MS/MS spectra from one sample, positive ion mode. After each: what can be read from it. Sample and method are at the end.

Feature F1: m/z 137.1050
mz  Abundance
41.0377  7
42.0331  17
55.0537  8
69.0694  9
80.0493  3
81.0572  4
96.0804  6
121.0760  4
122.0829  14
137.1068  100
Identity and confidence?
Composition C8H13N2+; not identified further. Estimated probability 0.92. Eluted at 79 s.
Assigned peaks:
  m/z 41.0377 C3H5+ loss of C5H8N2
  m/z 42.0331 C2H4N+ loss of C6H9N
  m/z 55.0537 C4H7+ loss of C4H6N2
  m/z 69.0694 C5H9+ loss of C3H4N2
  m/z 80.0493 C5H6N+ loss of C3H7N
  m/z 96.0804 C6H10N+ loss of C2H3N
  m/z 121.0760 C7H9N2+ loss of CH4
  m/z 122.0829 C7H10N2+•
  m/z 137.1068 precursor

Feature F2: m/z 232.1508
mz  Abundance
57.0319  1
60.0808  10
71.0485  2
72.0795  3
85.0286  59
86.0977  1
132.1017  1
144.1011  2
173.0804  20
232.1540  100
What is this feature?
Composition C11H22NO4+; not identified further. Estimated probability 0.92. Eluted at 114 s.
Assigned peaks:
  m/z 60.0808 C3H10N+ loss of C8H12O4
  m/z 85.0286 C4H5O2+ loss of C7H17NO2
  m/z 173.0804 C8H13O4+ loss of C3H9N
  m/z 232.1540 precursor

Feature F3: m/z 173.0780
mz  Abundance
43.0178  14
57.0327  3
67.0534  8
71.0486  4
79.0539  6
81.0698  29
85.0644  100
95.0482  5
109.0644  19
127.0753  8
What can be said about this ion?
Formula only (level 4): ion C9H11F2O+; adduct uncertain. Eluted at 156 s.
Assigned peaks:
  m/z 43.0178 C2H3O+ loss of C7H8F2
  m/z 67.0534 C5H7+ loss of C4H4F2O
  m/z 71.0486 C4H7O+ loss of C5H4F2
  m/z 79.0539 C6H7+ loss of C3H4F2O
  m/z 81.0698 C6H9+ loss of C3H2F2O
  m/z 85.0644 C5H9O+ loss of C4H2F2
  m/z 95.0482 C6H7O+ loss of C3H4F2
  m/z 109.0644 C7H9O+ loss of C2H2F2

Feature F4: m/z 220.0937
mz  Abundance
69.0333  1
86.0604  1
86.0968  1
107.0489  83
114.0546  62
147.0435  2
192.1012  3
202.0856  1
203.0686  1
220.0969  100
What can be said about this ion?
Composition C12H14NO3+; not identified further. Estimated probability 0.91. Eluted at 159 s.
Assigned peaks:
  m/z 107.0489 C7H7O+ loss of C5H7NO2
  m/z 114.0546 C5H8NO2+ loss of C7H6O
  m/z 192.1012 C11H14NO2+ loss of CO
  m/z 220.0969 precursor

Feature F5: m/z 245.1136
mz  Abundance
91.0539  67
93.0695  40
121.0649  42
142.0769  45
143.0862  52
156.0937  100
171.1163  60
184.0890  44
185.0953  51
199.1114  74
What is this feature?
Composition C15H17O3+; not identified further. Estimated probability 0.92. Eluted at 349 s.
Assigned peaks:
  m/z 91.0539 C7H7+ loss of C8H10O3
  m/z 93.0695 C7H9+ loss of C8H8O3
  m/z 121.0649 C8H9O+ loss of C7H8O2
  m/z 142.0769 C11H10+•
  m/z 143.0862 C11H11+ loss of C4H6O3
  m/z 156.0937 C12H12+•
  m/z 171.1163 C13H15+ loss of C2H2O3
  m/z 184.0890 C13H12O+•
  m/z 185.0953 C13H13O+ loss of C2H4O2
  m/z 199.1114 C14H15O+ loss of CH2O2

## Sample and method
Organism or sample type: Penicillium atrosanguineum
Mass spectrometer: 6545 Q-TOF LC/MS
Preparation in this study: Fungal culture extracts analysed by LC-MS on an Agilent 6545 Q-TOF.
Project: Phoenicin switch: Penicillium atrosanguineum on various growth media
